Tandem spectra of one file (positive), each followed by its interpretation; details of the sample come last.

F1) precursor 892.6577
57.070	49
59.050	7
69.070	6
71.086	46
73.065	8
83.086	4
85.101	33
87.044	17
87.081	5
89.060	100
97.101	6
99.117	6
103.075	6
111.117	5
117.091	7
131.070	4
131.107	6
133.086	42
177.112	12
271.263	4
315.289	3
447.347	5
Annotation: Likely formula C44H90O16 ([M+NH4]+, ion C44H94NO16+). Class: Organooxygen compounds. (p = 0.93). Elutes at 5.6 min.
Peak assignments: 57.070 = C4H9+; 59.050 = C3H7O+; 69.070 = C5H9+; 71.086 = C5H11+; 73.065 = C4H9O+; 85.101 = C6H13+; 87.044 = C4H7O2+; 87.081 = C5H11O+; 89.060 = C4H9O2+; 97.101 = C7H13+; 99.117 = C7H15+; 103.075 = C5H11O2+; 111.117 = C8H15+; 117.091 = C6H13O2+; 131.107 = C7H15O2+; 133.086 = C6H13O3+; 177.112 = C8H17O4+; 447.347 = C28H47O4+
Candidates for C44H90O16 [M+NH4]+, with the chance of each: CCCCCCCCCCCCCCOCCOCCOCCOCCOCCOCCOCCOCCOCCOCCOCCOCCOCCOCCOCCO 0.30; not listed 0.70

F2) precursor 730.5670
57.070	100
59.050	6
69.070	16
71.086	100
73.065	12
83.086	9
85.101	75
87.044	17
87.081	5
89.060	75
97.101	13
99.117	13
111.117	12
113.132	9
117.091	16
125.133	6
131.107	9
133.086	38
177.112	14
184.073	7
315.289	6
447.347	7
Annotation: Likely formula C37H76O12 ([M+NH4]+, ion C37H80NO12+). (p = 0.97). Elutes at 5.6 min.
Peak assignments: 57.070 = C4H9+; 59.050 = C3H7O+; 69.070 = C5H9+; 71.086 = C5H11+; 73.065 = C4H9O+; 83.086 = C6H11+; 85.101 = C6H13+; 87.044 = C4H7O2+; 87.081 = C5H11O+; 89.060 = C4H9O2+; 97.101 = C7H13+; 99.117 = C7H15+; 111.117 = C8H15+; 113.132 = C8H17+; 117.091 = C6H13O2+; 125.133 = C9H17+; 131.107 = C7H15O2+; 133.086 = C6H13O3+; 177.112 = C8H17O4+; 315.289 = C19H39O3+
Candidates for C37H76O12 [M+NH4]+, with the chance of each: CCCCCCCCCCCCOCC(C)OCC(C)OCC(C)OCCOCCOCCOCCOCCOCCOCCOCCO (in silico) 0.12; CCCCCCCCCCCCCCCOCCOCCOCCOCCOCCOCCOCCOCCOCCOCCOCCO 0.06; not listed 0.82

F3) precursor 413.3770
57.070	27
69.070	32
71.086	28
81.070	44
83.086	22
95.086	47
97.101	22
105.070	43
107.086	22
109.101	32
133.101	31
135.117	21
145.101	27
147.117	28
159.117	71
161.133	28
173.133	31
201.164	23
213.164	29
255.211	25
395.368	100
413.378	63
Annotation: Ion formula C29H49O+; adduct and structure open. Class: Steroids and steroid derivatives. (p = 1.00). Elutes at 5.6 min.
Peak assignments: 57.070 = C4H9+; 69.070 = C5H9+; 71.086 = C5H11+; 81.070 = C6H9+; 83.086 = C6H11+; 95.086 = C7H11+; 97.101 = C7H13+; 105.070 = C8H9+; 107.086 = C8H11+; 109.101 = C8H13+; 133.101 = C10H13+; 135.117 = C10H15+; 145.101 = C11H13+; 147.117 = C11H15+; 159.117 = C12H15+; 161.133 = C12H17+; 173.133 = C13H17+; 201.164 = C15H21+; 213.164 = C16H21+; 255.211 = C19H27+; 395.368 = C29H47+ (H2O lost); 413.378 = C29H49O+ (precursor)

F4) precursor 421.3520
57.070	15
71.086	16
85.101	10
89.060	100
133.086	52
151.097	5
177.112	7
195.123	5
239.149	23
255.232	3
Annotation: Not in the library, but it fragments like Laureth-5 (CCCCCCCCCCCCOCCOCCOCCOCCOCCO) offset by +14.0157 = +CH2. So [M+H]+ of C23H48O6. Likely change: one more CH2 (methylated form or homolog). Elutes at 5.6 min.
Peak assignments: 57.070 = C4H9+; 71.086 = C5H11+; 85.101 = C6H13+; 151.097 = C6H15O4+; 195.123 = C8H19O5+; 239.149 = C10H23O6+

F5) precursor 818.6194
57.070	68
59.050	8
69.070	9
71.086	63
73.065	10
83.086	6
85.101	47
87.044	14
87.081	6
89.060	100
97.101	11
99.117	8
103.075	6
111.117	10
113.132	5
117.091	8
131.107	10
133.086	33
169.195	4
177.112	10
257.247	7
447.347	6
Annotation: Likely formula C41H84O14 ([M+NH4]+, ion C41H88NO14+). (p = 0.90). Elutes at 5.6 min.
Peak assignments: 57.070 = C4H9+; 59.050 = C3H7O+; 69.070 = C5H9+; 71.086 = C5H11+; 73.065 = C4H9O+; 83.086 = C6H11+; 85.101 = C6H13+; 87.044 = C4H7O2+; 87.081 = C5H11O+; 89.060 = C4H9O2+; 97.101 = C7H13+; 99.117 = C7H15+; 103.075 = C5H11O2+; 111.117 = C8H15+; 113.132 = C8H17+; 117.091 = C6H13O2+; 131.107 = C7H15O2+; 133.086 = C6H13O3+; 169.195 = C12H25+; 177.112 = C8H17O4+; 257.247 = C16H33O2+; 447.347 = C28H47O4+
Candidates for C41H84O14 [M+NH4]+, with the chance of each: CCCCCCCCCCCCCCCOCCOCCOCCOCCOCCOCCOCCOCCOCCOCCOCCOCCOCCO 0.51; not listed 0.49

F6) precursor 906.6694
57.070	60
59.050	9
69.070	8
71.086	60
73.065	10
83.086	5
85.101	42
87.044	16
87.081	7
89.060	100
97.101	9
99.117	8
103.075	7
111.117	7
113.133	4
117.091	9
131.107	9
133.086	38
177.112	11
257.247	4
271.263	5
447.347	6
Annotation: Likely formula C45H92O16 ([M+NH4]+, ion C45H96NO16+). (p = 0.94). Elutes at 5.6 min.
Peak assignments: 57.070 = C4H9+; 59.050 = C3H7O+; 69.070 = C5H9+; 71.086 = C5H11+; 73.065 = C4H9O+; 83.086 = C6H11+; 85.101 = C6H13+; 87.044 = C4H7O2+; 87.081 = C5H11O+; 89.060 = C4H9O2+; 97.101 = C7H13+; 99.117 = C7H15+; 103.075 = C5H11O2+; 111.117 = C8H15+; 113.133 = C8H17+; 117.091 = C6H13O2+; 131.107 = C7H15O2+; 133.086 = C6H13O3+; 177.112 = C8H17O4+; 257.247 = C16H33O2+; 271.263 = C17H35O2+; 447.347 = C28H47O4+

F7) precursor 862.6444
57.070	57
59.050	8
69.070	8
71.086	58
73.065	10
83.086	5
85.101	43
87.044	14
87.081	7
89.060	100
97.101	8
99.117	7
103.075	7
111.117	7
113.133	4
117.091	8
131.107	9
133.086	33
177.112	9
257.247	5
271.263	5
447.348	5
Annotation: Likely formula C43H88O15 ([M+NH4]+, ion C43H92NO15+). (p = 0.93). Elutes at 5.6 min.
Peak assignments: 57.070 = C4H9+; 59.050 = C3H7O+; 69.070 = C5H9+; 71.086 = C5H11+; 73.065 = C4H9O+; 83.086 = C6H11+; 85.101 = C6H13+; 87.044 = C4H7O2+; 87.081 = C5H11O+; 89.060 = C4H9O2+; 97.101 = C7H13+; 99.117 = C7H15+; 103.075 = C5H11O2+; 111.117 = C8H15+; 113.133 = C8H17+; 117.091 = C6H13O2+; 131.107 = C7H15O2+; 133.086 = C6H13O3+; 177.112 = C8H17O4+; 257.247 = C16H33O2+; 271.263 = C17H35O2+; 447.348 = C28H47O4+

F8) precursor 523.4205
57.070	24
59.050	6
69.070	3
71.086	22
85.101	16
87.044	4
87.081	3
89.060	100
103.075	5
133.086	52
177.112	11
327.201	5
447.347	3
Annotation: Likely formula C28H58O8 ([M+H]+, ion C28H59O8+). Class: Organooxygen compounds. (p = 0.98). Elutes at 5.7 min.
Peak assignments: 57.070 = C4H9+; 59.050 = C3H7O+; 71.086 = C5H11+; 85.101 = C6H13+; 87.044 = C4H7O2+; 103.075 = C5H11O2+; 327.201 = C14H31O8+
Candidates for C28H58O8 [M+H]+, with the chance of each: CCCCCCCCCCCCCCOCCOCCOCCOCCOCCOCCOCCO 0.48; CCCCCCCCCCCC(C)COCCOCCOCCOCCOCCOCCOCCO (in silico) 0.03; not listed 0.49

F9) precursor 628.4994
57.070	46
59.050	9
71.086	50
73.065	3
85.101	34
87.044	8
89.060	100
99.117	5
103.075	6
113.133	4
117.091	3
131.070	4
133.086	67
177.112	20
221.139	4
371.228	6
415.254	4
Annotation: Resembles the [M+NH4]+ spectrum of Polidocanol (CCCCCCCCCCCCOCCOCCOCCOCCOCCOCCOCCOCCOCCO, m/z 600.4681); the precursor differs by +C2H4. Likely C32H66O10, observed as [M+NH4]+. Suggests C2H4 more (chain two carbons longer, or two methyls). The scaffold is a hypothesis. Elutes at 5.7 min.
Peak assignments: 57.070 = C4H9+; 71.086 = C5H11+; 73.065 = C4H9O+; 85.101 = C6H13+; 87.044 = C4H7O2+; 89.060 = C4H9O2+; 99.117 = C7H15+; 113.133 = C8H17+; 117.091 = C6H13O2+; 131.070 = C6H11O3+; 133.086 = C6H13O3+; 177.112 = C8H17O4+; 221.139 = C10H21O5+; 415.254 = C18H39O10+

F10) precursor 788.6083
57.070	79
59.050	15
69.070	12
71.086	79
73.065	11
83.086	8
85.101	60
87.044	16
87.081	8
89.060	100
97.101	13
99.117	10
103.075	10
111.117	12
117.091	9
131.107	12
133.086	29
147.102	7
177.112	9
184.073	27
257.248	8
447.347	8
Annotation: Likely formula C40H82O13 ([M+NH4]+, ion C40H86NO13+). Class: Organooxygen compounds. (p = 0.92). Elutes at 5.7 min.
Peak assignments: 57.070 = C4H9+; 59.050 = C3H7O+; 69.070 = C5H9+; 71.086 = C5H11+; 73.065 = C4H9O+; 83.086 = C6H11+; 85.101 = C6H13+; 87.044 = C4H7O2+; 87.081 = C5H11O+; 89.060 = C4H9O2+; 97.101 = C7H13+; 99.117 = C7H15+; 103.075 = C5H11O2+; 111.117 = C8H15+; 117.091 = C6H13O2+; 131.107 = C7H15O2+; 133.086 = C6H13O3+; 147.102 = C7H15O3+; 177.112 = C8H17O4+; 184.073 = C9H12O4+•; 257.248 = C16H33O2+
Candidates for C40H82O13 [M+NH4]+, with the chance of each: CCCCCCCCCCCCOCC(C)OCC(C)OCC(C)OCC(C)OCCOCCOCCOCCOCCOCCOCCOCCO (in silico) 0.17; CCCCCCCCCCCCCCCCOCCOCCOCCOCCOCCOCCOCCOCCOCCOCCOCCOCCO 0.03; not listed 0.80

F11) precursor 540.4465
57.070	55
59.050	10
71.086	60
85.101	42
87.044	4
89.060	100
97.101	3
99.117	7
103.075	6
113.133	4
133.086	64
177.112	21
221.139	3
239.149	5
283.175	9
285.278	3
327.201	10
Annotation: Likely formula C28H58O8 ([M+NH4]+, ion C28H62NO8+). Class: Organooxygen compounds. (p = 0.98). Elutes at 5.7 min.
Peak assignments: 57.070 = C4H9+; 59.050 = C3H7O+; 71.086 = C5H11+; 85.101 = C6H13+; 87.044 = C4H7O2+; 99.117 = C7H15+; 103.075 = C5H11O2+; 113.133 = C8H17+; 239.149 = C10H23O6+; 283.175 = C12H27O7+; 327.201 = C14H31O8+
Candidates for C28H58O8 [M+NH4]+, with the chance of each: CCCCCCCCCCCCCCOCCOCCOCCOCCOCCOCCOCCO 0.48; not listed 0.52

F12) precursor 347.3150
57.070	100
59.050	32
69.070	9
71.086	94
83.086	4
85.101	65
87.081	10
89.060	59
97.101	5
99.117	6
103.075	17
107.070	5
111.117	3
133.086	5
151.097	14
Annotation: Likely formula C20H42O4 ([M+H]+, ion C20H43O4+). (p = 0.99). Elutes at 5.7 min.
Peak assignments: 57.070 = C4H9+; 59.050 = C3H7O+; 69.070 = C5H9+; 71.086 = C5H11+; 83.086 = C6H11+; 85.101 = C6H13+; 87.081 = C5H11O+; 97.101 = C7H13+; 99.117 = C7H15+; 103.075 = C5H11O2+; 107.070 = C4H11O3+; 151.097 = C6H15O4+

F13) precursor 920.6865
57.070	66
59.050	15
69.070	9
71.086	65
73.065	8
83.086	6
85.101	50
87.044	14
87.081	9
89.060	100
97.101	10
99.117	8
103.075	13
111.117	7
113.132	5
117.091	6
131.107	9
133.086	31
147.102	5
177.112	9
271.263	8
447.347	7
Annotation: Likely formula C46H94O16 ([M+NH4]+, ion C46H98NO16+). (p = 0.94). Elutes at 5.7 min.
Peak assignments: 57.070 = C4H9+; 59.050 = C3H7O+; 69.070 = C5H9+; 71.086 = C5H11+; 73.065 = C4H9O+; 83.086 = C6H11+; 85.101 = C6H13+; 87.044 = C4H7O2+; 87.081 = C5H11O+; 89.060 = C4H9O2+; 97.101 = C7H13+; 99.117 = C7H15+; 103.075 = C5H11O2+; 111.117 = C8H15+; 113.132 = C8H17+; 117.091 = C6H13O2+; 131.107 = C7H15O2+; 133.086 = C6H13O3+; 147.102 = C7H15O3+; 177.112 = C8H17O4+; 271.263 = C17H35O2+; 447.347 = C28H47O4+

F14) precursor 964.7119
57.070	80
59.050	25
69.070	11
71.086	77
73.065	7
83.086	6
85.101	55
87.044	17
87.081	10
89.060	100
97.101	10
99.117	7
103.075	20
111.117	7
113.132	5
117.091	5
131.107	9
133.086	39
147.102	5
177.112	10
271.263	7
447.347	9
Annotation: Likely formula C48H98O17 ([M+NH4]+, ion C48H102NO17+). (p = 0.95). Elutes at 5.7 min.
Peak assignments: 57.070 = C4H9+; 59.050 = C3H7O+; 69.070 = C5H9+; 71.086 = C5H11+; 73.065 = C4H9O+; 83.086 = C6H11+; 85.101 = C6H13+; 87.044 = C4H7O2+; 87.081 = C5H11O+; 89.060 = C4H9O2+; 97.101 = C7H13+; 99.117 = C7H15+; 103.075 = C5H11O2+; 111.117 = C8H15+; 113.132 = C8H17+; 117.091 = C6H13O2+; 131.107 = C7H15O2+; 133.086 = C6H13O3+; 147.102 = C7H15O3+; 177.112 = C8H17O4+; 271.263 = C17H35O2+; 447.347 = C28H47O4+

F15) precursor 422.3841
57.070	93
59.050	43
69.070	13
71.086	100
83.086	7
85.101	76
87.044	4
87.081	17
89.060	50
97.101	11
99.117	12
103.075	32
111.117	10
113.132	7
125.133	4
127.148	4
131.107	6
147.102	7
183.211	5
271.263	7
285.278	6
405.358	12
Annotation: Likely formula C23H48O5 ([M+NH4]+, ion C23H52NO5+). (p = 0.94). Elutes at 5.8 min.
Peak assignments: 57.070 = C4H9+; 59.050 = C3H7O+; 69.070 = C5H9+; 71.086 = C5H11+; 83.086 = C6H11+; 85.101 = C6H13+; 87.081 = C5H11O+; 97.101 = C7H13+; 99.117 = C7H15+; 103.075 = C5H11O2+; 111.117 = C8H15+; 113.132 = C8H17+; 131.107 = C7H15O2+; 147.102 = C7H15O3+; 183.211 = C13H27+; 405.358 = C23H49O5+ (NH3 lost)

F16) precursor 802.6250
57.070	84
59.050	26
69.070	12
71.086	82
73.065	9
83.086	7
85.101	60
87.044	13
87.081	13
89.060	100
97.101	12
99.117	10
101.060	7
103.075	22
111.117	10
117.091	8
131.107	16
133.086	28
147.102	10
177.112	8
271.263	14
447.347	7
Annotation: Likely formula C41H84O13 ([M+NH4]+, ion C41H88NO13+). Class: Organooxygen compounds. (p = 0.92). Elutes at 5.8 min.
Peak assignments: 57.070 = C4H9+; 59.050 = C3H7O+; 69.070 = C5H9+; 71.086 = C5H11+; 73.065 = C4H9O+; 83.086 = C6H11+; 85.101 = C6H13+; 87.044 = C4H7O2+; 87.081 = C5H11O+; 89.060 = C4H9O2+; 97.101 = C7H13+; 99.117 = C7H15+; 101.060 = C5H9O2+; 103.075 = C5H11O2+; 111.117 = C8H15+; 117.091 = C6H13O2+; 131.107 = C7H15O2+; 133.086 = C6H13O3+; 147.102 = C7H15O3+; 177.112 = C8H17O4+; 271.263 = C17H35O2+
Candidates for C41H84O13 [M+NH4]+, with the chance of each: CCCCCCCCCCCCOCC(C)OCC(C)OCC(C)OCC(C)OCC(C)OCCOCCOCCOCCOCCOCCOCCO (in silico) 0.14; not listed 0.86

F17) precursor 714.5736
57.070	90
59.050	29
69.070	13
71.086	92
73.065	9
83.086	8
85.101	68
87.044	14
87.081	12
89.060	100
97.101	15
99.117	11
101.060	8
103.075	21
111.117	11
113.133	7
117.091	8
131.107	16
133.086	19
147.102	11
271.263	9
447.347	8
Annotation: Likely formula C37H76O11 ([M+NH4]+, ion C37H80NO11+). (p = 0.95). Elutes at 5.8 min.
Peak assignments: 57.070 = C4H9+; 59.050 = C3H7O+; 69.070 = C5H9+; 71.086 = C5H11+; 73.065 = C4H9O+; 83.086 = C6H11+; 85.101 = C6H13+; 87.044 = C4H7O2+; 87.081 = C5H11O+; 97.101 = C7H13+; 99.117 = C7H15+; 101.060 = C5H9O2+; 103.075 = C5H11O2+; 111.117 = C8H15+; 113.133 = C8H17+; 117.091 = C6H13O2+; 131.107 = C7H15O2+; 147.102 = C7H15O3+; 271.263 = C17H35O2+

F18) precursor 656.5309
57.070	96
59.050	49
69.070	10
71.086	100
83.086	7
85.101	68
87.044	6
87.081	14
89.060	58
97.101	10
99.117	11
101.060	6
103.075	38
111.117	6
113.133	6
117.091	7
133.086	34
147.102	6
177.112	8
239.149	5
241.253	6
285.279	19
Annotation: Likely formula C34H70O10 ([M+NH4]+, ion C34H74NO10+). (p = 0.99). Elutes at 5.9 min.
Peak assignments: 57.070 = C4H9+; 59.050 = C3H7O+; 69.070 = C5H9+; 71.086 = C5H11+; 83.086 = C6H11+; 85.101 = C6H13+; 87.044 = C4H7O2+; 87.081 = C5H11O+; 97.101 = C7H13+; 99.117 = C7H15+; 101.060 = C5H9O2+; 103.075 = C5H11O2+; 111.117 = C8H15+; 113.133 = C8H17+; 117.091 = C6H13O2+; 147.102 = C7H15O3+; 239.149 = C10H23O6+; 241.253 = C16H33O+; 285.279 = C18H37O2+
Candidates for C34H70O10 [M+NH4]+, with the chance of each: CCCCCCCCCCCCOCC(C)OCC(C)OCC(C)OCC(C)OCCOCCOCCOCCOCCO 0.26; CCCCCCCCCCCCCOCC(C)OCC(C)OCC(C)OCCOCCOCCOCCOCCOCCO 0.06; not listed 0.68

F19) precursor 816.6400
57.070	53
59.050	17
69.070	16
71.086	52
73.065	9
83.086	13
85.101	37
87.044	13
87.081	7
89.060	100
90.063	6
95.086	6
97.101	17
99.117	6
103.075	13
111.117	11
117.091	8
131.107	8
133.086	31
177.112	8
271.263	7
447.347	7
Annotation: Likely formula C42H86O13 ([M+NH4]+, ion C42H90NO13+). (p = 0.95). Elutes at 5.9 min.
Peak assignments: 57.070 = C4H9+; 59.050 = C3H7O+; 69.070 = C5H9+; 71.086 = C5H11+; 73.065 = C4H9O+; 83.086 = C6H11+; 85.101 = C6H13+; 87.044 = C4H7O2+; 87.081 = C5H11O+; 89.060 = C4H9O2+; 95.086 = C7H11+; 97.101 = C7H13+; 99.117 = C7H15+; 103.075 = C5H11O2+; 111.117 = C8H15+; 117.091 = C6H13O2+; 131.107 = C7H15O2+; 133.086 = C6H13O3+; 177.112 = C8H17O4+; 271.263 = C17H35O2+; 447.347 = C28H47O4+
Candidates for C42H86O13 [M+NH4]+, with the chance of each: CCCCCCCCCCCCCCCCCCOCCOCCOCCOCCOCCOCCOCCOCCOCCOCCOCCOCCO 0.49; not listed 0.51

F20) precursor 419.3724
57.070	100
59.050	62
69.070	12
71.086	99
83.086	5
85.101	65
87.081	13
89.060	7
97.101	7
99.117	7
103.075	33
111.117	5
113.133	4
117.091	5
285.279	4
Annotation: Likely formula C24H50O5 ([M+H]+, ion C24H51O5+). Class: Organooxygen compounds. (p = 0.92). Elutes at 5.9 min.
Peak assignments: 57.070 = C4H9+; 59.050 = C3H7O+; 69.070 = C5H9+; 71.086 = C5H11+; 83.086 = C6H11+; 85.101 = C6H13+; 87.081 = C5H11O+; 97.101 = C7H13+; 99.117 = C7H15+; 103.075 = C5H11O2+; 111.117 = C8H15+; 113.133 = C8H17+; 117.091 = C6H13O2+; 285.279 = C18H37O2+
Candidates for C24H50O5 [M+H]+, with the chance of each: CCCCCCCCCCCCOCC(C)OCC(C)OCC(C)OCC(C)O 0.09; CCCCCCCCCCCCCOCC(C)OCC(C)OCC(C)OCCO (in silico) 0.03; not listed 0.88

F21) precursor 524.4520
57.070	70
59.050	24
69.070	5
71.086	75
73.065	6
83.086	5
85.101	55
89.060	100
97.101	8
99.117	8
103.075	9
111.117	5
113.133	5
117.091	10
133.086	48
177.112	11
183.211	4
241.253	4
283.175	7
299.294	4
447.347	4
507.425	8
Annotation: Likely formula C28H58O7 ([M+NH4]+, ion C28H62NO7+). (p = 0.97). Elutes at 5.9 min.
Peak assignments: 57.070 = C4H9+; 59.050 = C3H7O+; 69.070 = C5H9+; 71.086 = C5H11+; 73.065 = C4H9O+; 83.086 = C6H11+; 85.101 = C6H13+; 97.101 = C7H13+; 99.117 = C7H15+; 103.075 = C5H11O2+; 111.117 = C8H15+; 113.133 = C8H17+; 117.091 = C6H13O2+; 241.253 = C16H33O+; 283.175 = C12H27O7+; 507.425 = C28H59O7+ (NH3 lost)
Candidates for C28H58O7 [M+NH4]+, with the chance of each: CCCCCCCCCCCCCCCCOCCOCCOCCOCCOCCOCCO 0.49; not listed 0.51

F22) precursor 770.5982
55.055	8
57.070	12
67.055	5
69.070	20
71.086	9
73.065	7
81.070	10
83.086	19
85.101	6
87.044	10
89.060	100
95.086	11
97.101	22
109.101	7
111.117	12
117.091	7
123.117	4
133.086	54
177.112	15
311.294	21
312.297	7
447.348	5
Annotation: Likely formula C40H80O12 ([M+NH4]+, ion C40H84NO12+). (p = 0.95). Elutes at 5.9 min.
Peak assignments: 55.055 = C4H7+; 57.070 = C4H9+; 67.055 = C5H7+; 69.070 = C5H9+; 71.086 = C5H11+; 73.065 = C4H9O+; 81.070 = C6H9+; 83.086 = C6H11+; 85.101 = C6H13+; 87.044 = C4H7O2+; 89.060 = C4H9O2+; 95.086 = C7H11+; 97.101 = C7H13+; 109.101 = C8H13+; 111.117 = C8H15+; 117.091 = C6H13O2+; 133.086 = C6H13O3+; 177.112 = C8H17O4+; 311.294 = C20H39O2+
Candidates for C40H80O12 [M+NH4]+, with the chance of each: CCCCCCCCC=CCCCCCCCCOCCOCCOCCOCCOCCOCCOCCOCCOCCOCCOCCO (in silico) 0.20; not listed 0.80

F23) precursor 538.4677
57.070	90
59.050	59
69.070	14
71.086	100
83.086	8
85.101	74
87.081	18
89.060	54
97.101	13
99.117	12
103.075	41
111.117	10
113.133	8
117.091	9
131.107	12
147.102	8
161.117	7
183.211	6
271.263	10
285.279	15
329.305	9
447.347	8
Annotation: Likely formula C29H60O7 ([M+NH4]+, ion C29H64NO7+). (p = 0.92). Elutes at 6.0 min.
Peak assignments: 57.070 = C4H9+; 59.050 = C3H7O+; 69.070 = C5H9+; 71.086 = C5H11+; 83.086 = C6H11+; 85.101 = C6H13+; 87.081 = C5H11O+; 97.101 = C7H13+; 99.117 = C7H15+; 103.075 = C5H11O2+; 111.117 = C8H15+; 113.133 = C8H17+; 117.091 = C6H13O2+; 131.107 = C7H15O2+; 147.102 = C7H15O3+; 161.117 = C8H17O3+; 183.211 = C13H27+; 271.263 = C17H35O2+; 285.279 = C18H37O2+
Candidates for C29H60O7 [M+NH4]+, with the chance of each: CCCCCCCCCCCCCOCC(C)OCC(C)OCC(C)OCC(C)OCCOCCO 0.25; CCCCCCCCCCCCCCOCC(C)OCC(C)OCC(C)OCCOCCOCCO 0.04; CCCCCCCCCCCCCCCOCC(C)OCC(C)OCCOCCOCCOCCO 0.03; not listed 0.68

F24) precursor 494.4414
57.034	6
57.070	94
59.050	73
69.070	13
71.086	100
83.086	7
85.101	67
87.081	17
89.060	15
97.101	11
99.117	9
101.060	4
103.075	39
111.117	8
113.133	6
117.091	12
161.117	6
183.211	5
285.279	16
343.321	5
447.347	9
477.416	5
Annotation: Likely formula C27H56O6 ([M+NH4]+, ion C27H60NO6+). Class: Organooxygen compounds. (p = 0.97). Elutes at 6.0 min.
Peak assignments: 57.034 = C3H5O+; 57.070 = C4H9+; 59.050 = C3H7O+; 69.070 = C5H9+; 71.086 = C5H11+; 83.086 = C6H11+; 85.101 = C6H13+; 87.081 = C5H11O+; 97.101 = C7H13+; 99.117 = C7H15+; 101.060 = C5H9O2+; 103.075 = C5H11O2+; 111.117 = C8H15+; 113.133 = C8H17+; 117.091 = C6H13O2+; 161.117 = C8H17O3+; 183.211 = C13H27+; 477.416 = C27H57O6+ (NH3 lost)
Candidates for C27H56O6 [M+NH4]+, with the chance of each: CCCCCCCCCCCCOCC(C)OCC(C)OCC(C)OCC(C)OCC(C)O (in silico) 0.19; CCCCCCCCCCCCOC(C)COC(C)COC(C)COC(C)COC(C)CO 0.12; not listed 0.69

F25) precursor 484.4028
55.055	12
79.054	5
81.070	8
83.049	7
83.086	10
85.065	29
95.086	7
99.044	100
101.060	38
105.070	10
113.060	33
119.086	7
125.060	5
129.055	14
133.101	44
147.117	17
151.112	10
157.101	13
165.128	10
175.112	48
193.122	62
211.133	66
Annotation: Likely formula C28H50O5 ([M+NH4]+, ion C28H54NO5+). (p = 0.96). Elutes at 6.0 min.
Peak assignments: 55.055 = C4H7+; 79.054 = C6H7+; 81.070 = C6H9+; 83.049 = C5H7O+; 83.086 = C6H11+; 85.065 = C5H9O+; 95.086 = C7H11+; 99.044 = C5H7O2+; 101.060 = C5H9O2+; 105.070 = C8H9+; 113.060 = C6H9O2+; 119.086 = C9H11+; 125.060 = C7H9O2+; 129.055 = C6H9O3+; 133.101 = C10H13+; 147.117 = C11H15+; 151.112 = C10H15O+; 157.101 = C12H13+; 165.128 = C11H17O+; 175.112 = C12H15O+; 193.122 = C12H17O2+; 211.133 = C12H19O3+

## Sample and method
Organism: Homo sapiens
Mass spectrometer: Q Exactive
Method: C18 positive ESI, Q Exactive
Extract: ethanol-water (9:1)
Material: oral cavity
Clinical group: healthy
Project: Amerindians UrbanizationGradient
